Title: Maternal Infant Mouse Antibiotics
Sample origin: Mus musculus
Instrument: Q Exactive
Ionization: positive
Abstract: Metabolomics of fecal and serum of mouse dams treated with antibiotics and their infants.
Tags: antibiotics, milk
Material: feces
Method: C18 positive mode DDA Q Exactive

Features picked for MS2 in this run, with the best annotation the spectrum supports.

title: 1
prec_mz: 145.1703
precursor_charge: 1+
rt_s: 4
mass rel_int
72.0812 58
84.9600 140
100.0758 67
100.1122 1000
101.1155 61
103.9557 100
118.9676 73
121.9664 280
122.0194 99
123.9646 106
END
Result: C8H21N2+; most likely C8H20N2 as [M+H]+. No structure assigned.
Candidates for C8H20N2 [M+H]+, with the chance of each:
  N,N'-diethylbutane-1,4-diamine, CCNCCCCNCC: 32%
  not listed: 68%
Peak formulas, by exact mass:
  72.0812: C4H10N+ loss of C4H11N
  100.1122: C6H14N+ loss of C2H7N

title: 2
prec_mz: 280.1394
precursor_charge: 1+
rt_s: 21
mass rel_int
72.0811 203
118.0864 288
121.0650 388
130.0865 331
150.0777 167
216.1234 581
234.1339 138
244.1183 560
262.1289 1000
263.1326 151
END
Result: C11H22NO7+; most likely C11H21NO7 as [M+H]+. No structure assigned.
Candidates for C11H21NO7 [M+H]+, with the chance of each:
  N-(1-Deoxy-1-fructosyl)valine, CC(C)C(NCC1(O)OC(CO)C(O)C1O)C(=O)O: 15%
  CC(C)C(NCC(=O)C(O)C(O)C(O)CO)C(=O)O: 8%
  N-(1-deoxy-fructopyranos-1-yl)-valine betaine, CC(C)C(NCC1(O)OCC(O)C(O)C1O)C(=O)O: 7%
  not listed: 70%
Peak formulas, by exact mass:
  72.0811: C4H10N+
  118.0864: C5H12NO2+ loss of C6H10O5
  121.0650: C8H9O+ loss of C3H13NO6
  130.0865: C6H12NO2+ loss of C5H10O5
  216.1234: C10H18NO4+ loss of CH2O2 + H2O
  234.1339: C10H20NO5+ loss of CH2O2
  244.1183: C11H18NO5+ loss of 2 H2O
  262.1289: C11H20NO6+ loss of H2O

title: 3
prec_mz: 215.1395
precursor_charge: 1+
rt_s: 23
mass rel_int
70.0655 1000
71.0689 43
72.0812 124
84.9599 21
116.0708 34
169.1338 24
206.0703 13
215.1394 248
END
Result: Neutral formula C10H18N2O3 ([M+H]+); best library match H-Pro-Val-OH, SMILES CC(C)C(NC(=O)C1CCCN1)C(=O)O.
Peak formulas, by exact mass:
  70.0655: C4H8N+ pyrrolinium (proline/pyrrolidine immonium)
  72.0812: C4H10N+ valine immonium
  116.0708: C5H10NO2+ from *NC(C(=O)O)C(C)C
  169.1338: C9H17N2O+ loss of CH2O2
  215.1394: C10H19N2O3+ (precursor)

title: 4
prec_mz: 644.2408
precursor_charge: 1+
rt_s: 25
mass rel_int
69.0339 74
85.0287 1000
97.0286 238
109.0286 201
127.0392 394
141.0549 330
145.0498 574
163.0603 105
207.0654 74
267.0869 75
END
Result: Ion formula C25H42NO18+; adduct and structure open.
Peak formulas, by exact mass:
  69.0339: C4H5O+
  85.0287: C4H5O2+
  97.0286: C5H5O2+
  109.0286: C6H5O2+
  127.0392: C6H7O3+
  141.0549: C7H9O3+
  145.0498: C6H9O4+
  163.0603: C6H11O5+
  207.0654: C11H11O4+
  267.0869: C13H15O6+

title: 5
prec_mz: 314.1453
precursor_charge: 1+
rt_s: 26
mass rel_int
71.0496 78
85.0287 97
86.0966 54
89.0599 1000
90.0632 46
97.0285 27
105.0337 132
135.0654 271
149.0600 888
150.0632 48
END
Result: Ion formula C11H24NO9+; adduct and structure open.
Peak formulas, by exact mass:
  71.0496: C4H7O+
  85.0287: C4H5O2+
  89.0599: C4H9O2+
  105.0337: C7H5O+
  135.0654: C5H11O4+ loss of C6H13NO5
  149.0600: C9H9O2+ loss of C2H15NO7

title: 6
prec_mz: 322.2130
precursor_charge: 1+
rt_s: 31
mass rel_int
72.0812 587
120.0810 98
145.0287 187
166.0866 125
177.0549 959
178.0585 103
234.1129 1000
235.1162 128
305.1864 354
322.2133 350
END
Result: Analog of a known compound (NCCCCNCCCNC(=O)C=Cc1ccccc1); mass difference +46.0055, +CH2O2. Likely C17H27N3O3, observed as [M+H]+. The scaffold is a hypothesis.
Peak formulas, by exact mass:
  72.0812: C4H10N+
  177.0549: C10H9O3+ loss of C7H19N3
  234.1129: C13H16NO3+ loss of C4H12N2
  305.1864: C17H25N2O3+ loss of NH3
  322.2133: C17H28N3O3+ (precursor)

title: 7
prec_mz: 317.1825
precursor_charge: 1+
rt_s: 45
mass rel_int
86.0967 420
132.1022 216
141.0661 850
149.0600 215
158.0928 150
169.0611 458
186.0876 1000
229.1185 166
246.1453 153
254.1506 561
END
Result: C13H25N4O5+; most likely C13H24N4O5 as [M+H]+. No structure assigned.
Candidates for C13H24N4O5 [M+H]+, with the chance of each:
  Ala-Asn-Leu, CC(C)CC(NC(=O)C(CC(N)=O)NC(=O)C(C)N)C(=O)O: 14%
  Ala-Asn-Ile, CCC(C)C(NC(=O)C(CC(N)=O)NC(=O)C(C)N)C(=O)O: 7%
  not listed: 79%
Peak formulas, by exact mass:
  86.0967: C5H12N+
  132.1022: C6H14NO2+ loss of C7H11N3O3
  141.0661: C6H9N2O2+ loss of C7H16N2O3
  149.0600: C9H9O2+ loss of C4H16N4O3
  158.0928: C6H12N3O2+ loss of C7H13NO3
  169.0611: C7H9N2O3+ loss of C6H16N2O2
  186.0876: C7H12N3O3+ loss of C6H13NO2
  229.1185: C10H17N2O4+ loss of C3H8N2O
  246.1453: C10H20N3O4+ loss of C3H5NO
  254.1506: C12H20N3O3+ loss of CH5NO2

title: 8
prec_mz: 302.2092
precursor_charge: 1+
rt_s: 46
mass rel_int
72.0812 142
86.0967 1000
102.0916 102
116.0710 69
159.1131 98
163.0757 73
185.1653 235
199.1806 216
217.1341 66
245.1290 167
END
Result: C14H28N3O4+; most likely C14H27N3O4 as [M+H]+. No structure assigned.
Peak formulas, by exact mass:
  72.0812: C4H10N+
  86.0967: C5H12N+
  102.0916: C5H12NO+
  116.0710: C5H10NO2+ loss of C9H18N2O2
  159.1131: C7H15N2O2+ loss of C7H13NO2
  163.0757: C10H11O2+ loss of C4H17N3O2
  185.1653: C10H21N2O+ loss of C4H7NO3
  199.1806: C11H23N2O+ loss of C3H5NO3
  217.1341: C13H17N2O+ loss of CH11NO3

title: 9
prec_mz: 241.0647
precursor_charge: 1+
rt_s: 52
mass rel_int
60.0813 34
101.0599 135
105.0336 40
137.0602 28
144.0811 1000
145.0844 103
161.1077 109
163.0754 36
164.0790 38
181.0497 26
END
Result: C10H13N2O3S+; most likely C10H12N2O3S as [M+H]+. No structure assigned. Another ion of the same compound would help confirm this.
Peak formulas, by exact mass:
  101.0599: C5H9O2+ loss of C5H4N2OS
  105.0336: C7H5O+ loss of C3H8N2O2S
  144.0811: C10H10N+ loss of H3NO3S
  161.1077: C10H13N2+ loss of SO3

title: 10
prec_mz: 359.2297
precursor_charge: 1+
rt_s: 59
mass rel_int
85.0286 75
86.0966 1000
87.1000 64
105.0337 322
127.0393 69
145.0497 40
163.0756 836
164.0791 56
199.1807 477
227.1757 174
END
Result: C16H31N4O5+; most likely C16H30N4O5 as [M+H]+. No structure assigned.
Candidates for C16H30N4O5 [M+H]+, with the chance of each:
  Ile-Leu-Asn, CCC(C)C(N)C(=O)NC(CC(C)C)C(=O)NC(CC(N)=O)C(=O)O: 6%
  Leu-Leu-Asn, CC(C)CC(N)C(=O)NC(CC(C)C)C(=O)NC(CC(N)=O)C(=O)O: 6%
  not listed: 88%
Peak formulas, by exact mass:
  85.0286: C4H5O2+
  86.0966: C5H12N+
  105.0337: C7H5O+
  127.0393: C6H7O3+
  145.0497: C6H9O4+
  163.0756: C10H11O2+ loss of C6H20N4O3
  199.1807: C11H23N2O+ loss of C5H8N2O4
  227.1757: C12H23N2O2+ loss of C4H8N2O3

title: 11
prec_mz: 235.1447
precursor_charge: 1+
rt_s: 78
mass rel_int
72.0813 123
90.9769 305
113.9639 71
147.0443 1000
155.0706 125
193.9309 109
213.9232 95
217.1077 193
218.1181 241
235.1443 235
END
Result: C13H19N2O2+; most likely C13H18N2O2 as [M+H]+. No structure assigned.
Candidates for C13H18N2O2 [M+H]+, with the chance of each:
  Coumaroyl putrescin, NCCCCNC(=O)C=Cc1ccc(O)cc1: 8%
  N-(4-aminobutyl)-3-(3-hydroxyphenyl)prop-2-enamide, NCCCCNC(=O)C=Cc1cccc(O)c1: 6%
  not listed: 86%
Peak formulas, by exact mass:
  72.0813: C4H10N+ loss of C9H9NO2
  147.0443: C9H7O2+ loss of C4H12N2
  218.1181: C13H16NO2+ loss of NH3
  235.1443: C13H19N2O2+ (precursor)

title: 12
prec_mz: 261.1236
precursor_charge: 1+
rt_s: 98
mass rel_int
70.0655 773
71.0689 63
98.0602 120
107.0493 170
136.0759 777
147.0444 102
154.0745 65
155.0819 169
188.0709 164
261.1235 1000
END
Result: Level 2: cyclo(tyrosyl-prolyl) | C14H16N2O3 | [M+H]+ | O=C1C(Cc2ccc(O)cc2)N=C(O)C2CCCN12.
Peak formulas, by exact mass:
  70.0655: C4H8N+ pyrrolinium (proline/pyrrolidine immonium)
  98.0602: C5H8NO+ loss of C9H9NO2
  107.0493: C7H7O+ hydroxybenzyl
  136.0759: C8H10NO+ tyrosine immonium
  147.0444: C9H7O2+ loss of C5H10N2O
  155.0819: C7H11N2O2+ from *C1N=C(O)C2CCCN2C1=O
  261.1235: C14H17N2O3+ (precursor)

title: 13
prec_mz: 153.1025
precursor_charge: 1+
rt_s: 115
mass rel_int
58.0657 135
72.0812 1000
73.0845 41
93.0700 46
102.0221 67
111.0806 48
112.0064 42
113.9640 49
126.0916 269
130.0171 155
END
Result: Ion formula C8H13N2O+; adduct and structure open.
Peak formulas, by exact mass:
  58.0657: C3H8N+ loss of C5H5NO
  72.0812: C4H10N+ loss of C4H3NO
  93.0700: C7H9+ loss of CH4N2O
  111.0806: C7H11O+ loss of CH2N2
  126.0916: C7H12NO+ loss of HCN

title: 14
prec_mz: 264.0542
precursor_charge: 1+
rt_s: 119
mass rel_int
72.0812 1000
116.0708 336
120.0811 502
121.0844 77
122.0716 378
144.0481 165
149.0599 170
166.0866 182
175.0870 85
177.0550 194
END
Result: Ion formula C9H14NO6S+; adduct and structure open. Another ion of the same compound would help confirm this.
Peak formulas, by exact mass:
  166.0866: C9H12NO2+ loss of H2O4S

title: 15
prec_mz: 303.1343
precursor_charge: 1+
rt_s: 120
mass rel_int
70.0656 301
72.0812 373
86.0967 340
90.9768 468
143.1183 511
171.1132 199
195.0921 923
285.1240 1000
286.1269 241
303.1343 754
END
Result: C16H19N2O4+; most likely C16H18N2O4 as [M+H]+. No structure assigned.
Candidates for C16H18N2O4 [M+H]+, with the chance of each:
  Aspergillspin B, OCC(O)C(O)CC(O)c1nccc2c1[nH]c1ccccc12: 52%
  not listed: 48%
Peak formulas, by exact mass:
  70.0656: C4H8N+
  72.0812: C4H10N+
  86.0967: C5H12N+
  171.1132: C8H15N2O2+ loss of C8H4O2
  195.0921: C13H11N2+ loss of C3H8O4
  285.1240: C16H17N2O3+ loss of H2O
  303.1343: C16H19N2O4+ (precursor)

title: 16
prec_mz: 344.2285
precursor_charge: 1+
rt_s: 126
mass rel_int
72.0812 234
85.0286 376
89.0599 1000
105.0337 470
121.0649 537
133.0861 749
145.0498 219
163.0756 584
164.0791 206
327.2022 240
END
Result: Ion formula C14H34NO8+; adduct and structure open.
Peak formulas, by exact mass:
  85.0286: C4H5O2+
  89.0599: C4H9O2+
  105.0337: C7H5O+
  121.0649: C8H9O+
  133.0861: C6H13O3+
  145.0498: C6H9O4+ loss of C8H25NO4
  163.0756: C10H11O2+ loss of C4H23NO6
  327.2022: C14H31O8+ loss of NH3

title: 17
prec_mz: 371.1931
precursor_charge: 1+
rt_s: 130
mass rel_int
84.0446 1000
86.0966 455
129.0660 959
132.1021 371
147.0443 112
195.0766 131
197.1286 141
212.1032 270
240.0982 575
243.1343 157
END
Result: C16H27N4O6+; most likely C16H26N4O6 as [M+H]+. No structure assigned.
Candidates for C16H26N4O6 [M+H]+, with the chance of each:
  CC(C)CC(NC(=O)C(CCC(N)=O)NC(=O)C1CCC(=O)N1)C(=O)O (in silico): 9%
  CCC(C)C(NC(=O)C(CCC(N)=O)NC(=O)C1CCC(=O)N1)C(=O)O (in silico): 3%
  not listed: 88%
Peak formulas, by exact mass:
  84.0446: C4H6NO+
  86.0966: C5H12N+
  129.0660: C5H9N2O2+
  132.1021: C6H14NO2+
  147.0443: C9H7O2+
  195.0766: C9H11N2O3+ loss of C7H16N2O3
  197.1286: C10H17N2O2+ loss of C6H10N2O4
  212.1032: C9H14N3O3+ loss of C7H13NO3
  240.0982: C10H14N3O4+ loss of C6H13NO2
  243.1343: C11H19N2O4+ loss of C5H8N2O2

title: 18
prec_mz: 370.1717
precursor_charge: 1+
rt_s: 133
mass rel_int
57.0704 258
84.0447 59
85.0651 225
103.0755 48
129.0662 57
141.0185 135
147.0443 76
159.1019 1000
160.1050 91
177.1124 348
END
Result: C14H28NO10+; most likely C14H24O10 as [M+NH4]+. No structure assigned.
Peak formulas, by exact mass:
  57.0704: C4H9+
  85.0651: C5H9O+
  103.0755: C5H11O2+
  141.0185: C6H5O4+
  147.0443: C9H7O2+
  159.1019: C8H15O3+
  177.1124: C8H17O4+ loss of C6H11NO6

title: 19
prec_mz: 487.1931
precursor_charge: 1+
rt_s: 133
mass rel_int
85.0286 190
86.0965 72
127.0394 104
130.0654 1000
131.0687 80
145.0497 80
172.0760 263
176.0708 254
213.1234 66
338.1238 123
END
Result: C21H31N2O11+; most likely C21H27NO11 as [M+NH4]+. No structure assigned.
Peak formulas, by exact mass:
  85.0286: C4H5O2+
  86.0965: C5H12N+
  127.0394: C6H7O3+
  130.0654: C9H8N+
  145.0497: C6H9O4+
  172.0760: C11H10NO+
  176.0708: C10H10NO2+
  213.1234: C10H17N2O3+
  338.1238: C16H20NO7+ loss of C5H11NO4

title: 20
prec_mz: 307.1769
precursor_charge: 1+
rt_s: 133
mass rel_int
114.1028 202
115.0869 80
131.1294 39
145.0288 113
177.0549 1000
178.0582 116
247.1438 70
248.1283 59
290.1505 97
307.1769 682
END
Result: Formula C15H22N4O3, ion [M+H]+. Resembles Feruloyl agmatine (COc1cc(C=CC(=O)NCCCCN=C(N)N)ccc1O) but not peak for peak; possibly an isomer.
Peak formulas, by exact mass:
  114.1028: C5H12N3+ loss of C10H11NO3
  131.1294: C5H15N4+ loss of C10H8O3
  145.0288: C9H5O2+ loss of C6H18N4O
  177.0549: C10H9O3+ loss of C5H14N4
  307.1769: C15H23N4O3+ (precursor)

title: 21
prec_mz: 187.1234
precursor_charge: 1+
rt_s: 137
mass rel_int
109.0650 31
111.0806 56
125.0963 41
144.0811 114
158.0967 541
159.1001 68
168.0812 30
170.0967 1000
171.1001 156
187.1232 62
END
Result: C12H15N2+; most likely C12H14N2 as [M+H]+. No structure assigned.
Peak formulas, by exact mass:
  144.0811: C10H10N+ loss of C2H5N
  158.0967: C11H12N+ loss of CH3N
  170.0967: C12H12N+ loss of NH3
  187.1232: C12H15N2+ (precursor)

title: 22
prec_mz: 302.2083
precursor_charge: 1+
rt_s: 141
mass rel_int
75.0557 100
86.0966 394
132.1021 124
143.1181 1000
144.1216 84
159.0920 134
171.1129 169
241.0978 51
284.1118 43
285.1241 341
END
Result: C14H28N3O4+; most likely C14H27N3O4 as [M+H]+. No structure assigned.
Candidates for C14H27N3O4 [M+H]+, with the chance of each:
  Gly-Ile-Ile, CCC(C)C(NC(=O)C(NC(=O)CN)C(C)CC)C(=O)O: 14%
  not listed: 86%
Peak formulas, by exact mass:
  75.0557: C2H7N2O+
  86.0966: C5H12N+
  132.1021: C6H14NO2+ loss of C8H14N2O2
  143.1181: C7H15N2O+ loss of C7H13NO3
  159.0920: C10H11N2+ loss of C4H17NO4
  171.1129: C8H15N2O2+ loss of C6H13NO2

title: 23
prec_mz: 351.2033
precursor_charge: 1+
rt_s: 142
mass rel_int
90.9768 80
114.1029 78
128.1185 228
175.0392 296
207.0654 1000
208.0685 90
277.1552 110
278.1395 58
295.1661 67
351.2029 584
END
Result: C17H27N4O4+; most likely C17H26N4O4 as [M+H]+. No structure assigned. Likely class: Cinnamic acids and derivatives.
Candidates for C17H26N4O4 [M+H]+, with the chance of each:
  CNC(=N)NCCCCNC(=O)C=Cc1cc(OC)c(O)c(OC)c1 (in silico): 12%
  not listed: 88%
Peak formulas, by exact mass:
  114.1029: C5H12N3+
  128.1185: C6H14N3+
  175.0392: C10H7O3+ loss of C7H20N4O
  207.0654: C11H11O4+ loss of C6H16N4
  277.1552: C15H21N2O3+ loss of C2H6N2O
  278.1395: C15H20NO4+ loss of C2H7N3
  295.1661: C15H23N2O4+ loss of C2H4N2
  351.2029: C17H27N4O4+ (precursor)

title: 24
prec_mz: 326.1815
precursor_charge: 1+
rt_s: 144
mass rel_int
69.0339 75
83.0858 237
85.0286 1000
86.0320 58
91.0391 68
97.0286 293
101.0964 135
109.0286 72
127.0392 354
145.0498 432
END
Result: C13H28NO8+; most likely C13H24O8 as [M+NH4]+. No structure assigned.
Peak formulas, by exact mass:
  69.0339: C4H5O+
  83.0858: C6H11+
  85.0286: C4H5O2+
  91.0391: C3H7O3+
  97.0286: C5H5O2+
  101.0964: C6H13O+
  109.0286: C6H5O2+
  127.0392: C6H7O3+ loss of C7H21NO5
  145.0498: C6H9O4+ loss of C7H19NO4

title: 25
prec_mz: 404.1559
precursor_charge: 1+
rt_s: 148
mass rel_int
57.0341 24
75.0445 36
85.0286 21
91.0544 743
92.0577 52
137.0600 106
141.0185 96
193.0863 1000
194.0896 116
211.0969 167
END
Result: C17H26NO10+; most likely C17H22O10 as [M+NH4]+. No structure assigned.
Candidates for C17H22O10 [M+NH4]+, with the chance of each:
  O=C(Cc1ccccc1)OCC(CO)OC1OC(C(=O)O)C(O)C(O)C1O (in silico): 7%
  O=C(Cc1ccccc1)OCC(O)COC1OC(C(=O)O)C(O)C(O)C1O (in silico): 4%
  not listed: 89%
Peak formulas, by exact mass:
  91.0544: C7H7+
  137.0600: C8H9O2+
  141.0185: C6H5O4+
  193.0863: C11H13O3+
  211.0969: C11H15O4+ loss of C6H11NO6

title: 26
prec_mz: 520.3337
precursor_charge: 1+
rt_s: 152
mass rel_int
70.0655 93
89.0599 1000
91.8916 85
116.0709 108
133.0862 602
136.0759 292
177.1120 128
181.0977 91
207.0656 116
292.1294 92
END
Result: Ion formula C22H50NO12+; adduct and structure open.
Peak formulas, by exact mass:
  89.0599: C4H9O2+
  133.0862: C6H13O3+
  177.1120: C8H17O4+
  207.0656: C11H11O4+

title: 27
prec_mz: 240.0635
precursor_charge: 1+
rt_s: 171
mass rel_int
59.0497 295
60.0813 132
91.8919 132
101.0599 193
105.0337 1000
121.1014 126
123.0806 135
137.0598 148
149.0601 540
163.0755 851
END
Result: Ion formula C12H11NNaO3+; adduct and structure open. Another ion of the same compound would help confirm this.
Peak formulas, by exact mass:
  59.0497: C3H7O+ loss of C9H4NNaO2
  105.0337: C7H5O+ loss of C5H6NNaO2
  137.0598: C8H9O2+ loss of C4H2NNaO
  149.0601: C9H9O2+ loss of C3H2NNaO
  163.0755: C10H11O2+ loss of C2NNaO

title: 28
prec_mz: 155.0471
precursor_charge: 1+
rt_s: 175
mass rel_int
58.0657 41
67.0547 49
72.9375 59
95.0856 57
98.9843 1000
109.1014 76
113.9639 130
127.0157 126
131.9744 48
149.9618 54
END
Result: Ion formula C4H12O4P+; adduct and structure open. May be an in-source fragment.
Peak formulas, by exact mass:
  98.9843: H4O4P+ loss of C4H8
  127.0157: C2H8O4P+ loss of C2H4

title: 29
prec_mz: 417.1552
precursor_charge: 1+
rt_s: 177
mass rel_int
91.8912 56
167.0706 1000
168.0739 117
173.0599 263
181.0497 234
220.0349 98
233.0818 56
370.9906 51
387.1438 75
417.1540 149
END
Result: Ion formula C22H25O8+; adduct and structure open.
Candidates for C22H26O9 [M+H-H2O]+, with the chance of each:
  Ciwujiatone, COc1cc(C(=O)C2COC(c3cc(OC)c(O)c(OC)c3)C2CO)cc(OC)c1O: 34%
  not listed: 66%
Peak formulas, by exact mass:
  167.0706: C9H11O3+
  173.0599: C11H9O2+
  181.0497: C9H9O4+
  233.0818: C13H13O4+ loss of C9H12O4
  387.1438: C21H23O7+ loss of CH2O
  417.1540: C22H25O8+ (precursor)

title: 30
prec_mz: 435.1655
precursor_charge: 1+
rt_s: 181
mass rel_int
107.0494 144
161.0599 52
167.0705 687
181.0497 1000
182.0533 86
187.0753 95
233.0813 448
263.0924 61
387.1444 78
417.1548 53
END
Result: C22H27O9+; most likely C22H26O9 as [M+H]+. No structure assigned.
Candidates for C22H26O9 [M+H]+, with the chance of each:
  Ciwujiatone, COc1cc(C(=O)C2COC(c3cc(OC)c(O)c(OC)c3)C2CO)cc(OC)c1O: 45%
  COc1cc(C2OCC3C2COC3(O)c2cc(OC)c(O)c(OC)c2)cc(OC)c1O (in silico): 3%
  not listed: 52%
Peak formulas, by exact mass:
  107.0494: C7H7O+
  161.0599: C10H9O2+
  167.0705: C9H11O3+
  181.0497: C9H9O4+
  187.0753: C12H11O2+
  233.0813: C13H13O4+
  263.0924: C14H15O5+ loss of C8H12O4
  387.1444: C21H23O7+ loss of CH4O2
  417.1548: C22H25O8+ loss of H2O

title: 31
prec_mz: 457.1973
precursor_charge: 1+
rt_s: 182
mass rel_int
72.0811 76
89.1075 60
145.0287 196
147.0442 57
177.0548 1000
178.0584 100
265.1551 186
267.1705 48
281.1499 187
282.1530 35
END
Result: C24H29N2O7+; most likely C24H28N2O7 as [M+H]+. No structure assigned.
Peak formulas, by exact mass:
  72.0811: C4H10N+
  89.1075: C4H13N2+
  145.0287: C9H5O2+
  147.0442: C9H7O2+
  177.0548: C10H9O3+
  265.1551: C14H21N2O3+ loss of C10H8O4
  267.1705: C14H23N2O3+ loss of C10H6O4
  281.1499: C14H21N2O4+ loss of C10H8O3

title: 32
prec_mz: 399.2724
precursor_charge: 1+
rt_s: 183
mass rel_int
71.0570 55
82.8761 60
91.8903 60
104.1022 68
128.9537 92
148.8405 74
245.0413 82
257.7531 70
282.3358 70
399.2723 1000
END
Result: No annotation.

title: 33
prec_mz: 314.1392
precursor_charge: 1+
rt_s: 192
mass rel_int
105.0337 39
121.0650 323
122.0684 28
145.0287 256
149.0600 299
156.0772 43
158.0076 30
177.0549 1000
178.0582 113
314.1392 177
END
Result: feruloyltyramine, C18H19NO4, [M+H]+, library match (level 2). SMILES COc1cc(C=CC(=O)NCCc2ccc(O)cc2)ccc1O.
Peak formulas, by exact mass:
  121.0650: C8H9O+ from *CCc1ccc(O)cc1
  145.0287: C9H5O2+ loss of C9H15NO2
  177.0549: C10H9O3+ feruloyl acylium
  314.1392: C18H20NO4+ (precursor)

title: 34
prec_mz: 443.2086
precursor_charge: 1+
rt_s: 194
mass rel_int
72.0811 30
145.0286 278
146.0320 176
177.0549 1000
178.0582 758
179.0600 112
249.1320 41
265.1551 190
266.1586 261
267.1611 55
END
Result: No annotation.

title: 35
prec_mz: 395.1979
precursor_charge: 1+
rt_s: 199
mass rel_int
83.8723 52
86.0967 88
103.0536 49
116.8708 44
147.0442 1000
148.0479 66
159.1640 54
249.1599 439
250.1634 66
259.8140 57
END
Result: C23H27N2O4+; most likely C23H26N2O4 as [M+H]+. No structure assigned. Likely class: Cinnamic acids and derivatives.
Candidates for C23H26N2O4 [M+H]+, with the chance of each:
  O=C(C=Cc1ccc(O)cc1)NCCCCCNC(=O)C=Cc1ccc(O)cc1 (in silico): 17%
  not listed: 83%
Peak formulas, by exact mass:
  86.0967: C5H12N+
  103.0536: C8H7+
  147.0442: C9H7O2+
  249.1599: C14H21N2O2+ loss of C9H6O2

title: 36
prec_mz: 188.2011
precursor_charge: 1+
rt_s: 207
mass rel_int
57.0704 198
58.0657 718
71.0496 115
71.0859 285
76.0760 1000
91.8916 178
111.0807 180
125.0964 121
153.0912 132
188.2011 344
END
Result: C11H26NO+; most likely C11H25NO as [M+H]+. No structure assigned.
Peak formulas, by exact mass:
  57.0704: C4H9+ loss of C7H17NO
  58.0657: C3H8N+ loss of C8H18O
  71.0496: C4H7O+ loss of C7H19N
  71.0859: C5H11+ loss of C6H15NO
  76.0760: C3H10NO+ loss of C8H16
  188.2011: C11H26NO+ (precursor)

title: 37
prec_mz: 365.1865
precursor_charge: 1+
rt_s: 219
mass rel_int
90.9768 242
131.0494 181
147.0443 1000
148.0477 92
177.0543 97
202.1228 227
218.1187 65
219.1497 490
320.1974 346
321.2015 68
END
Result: C22H25N2O3+; most likely C22H24N2O3 as [M+H]+. No structure assigned. Likely class: Cinnamic acids and derivatives.
Candidates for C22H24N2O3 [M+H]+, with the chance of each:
  O=C(C=Cc1ccccc1)NCCCCNC(=O)C=Cc1ccc(O)cc1 (in silico): 20%
  not listed: 80%
Peak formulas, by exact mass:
  131.0494: C9H7O+
  147.0443: C9H7O2+
  177.0543: C10H9O3+ loss of C12H16N2
  202.1228: C13H16NO+ loss of C9H9NO2
  218.1187: C13H16NO2+ loss of C9H9NO
  219.1497: C13H19N2O+ loss of C9H6O2

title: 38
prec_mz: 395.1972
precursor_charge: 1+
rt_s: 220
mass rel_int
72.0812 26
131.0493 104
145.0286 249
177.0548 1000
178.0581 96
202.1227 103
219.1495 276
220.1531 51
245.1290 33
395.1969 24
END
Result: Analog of Diferuloyl putrescine (COc1cc(C=CC(=O)NCCCCNC(=O)C=Cc2ccc(O)c(OC)c2)ccc1O); mass difference -46.0055, -CH2O2. Ion C23H27N2O4+, neutral C23H26N2O4. The scaffold is a hypothesis.
Peak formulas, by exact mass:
  131.0493: C9H7O+
  145.0286: C9H5O2+
  177.0548: C10H9O3+
  202.1227: C13H16NO+ loss of C10H11NO3
  219.1495: C13H19N2O+ loss of C10H8O3
  245.1290: C14H17N2O2+ loss of C9H10O2
  395.1969: C23H27N2O4+ (precursor)
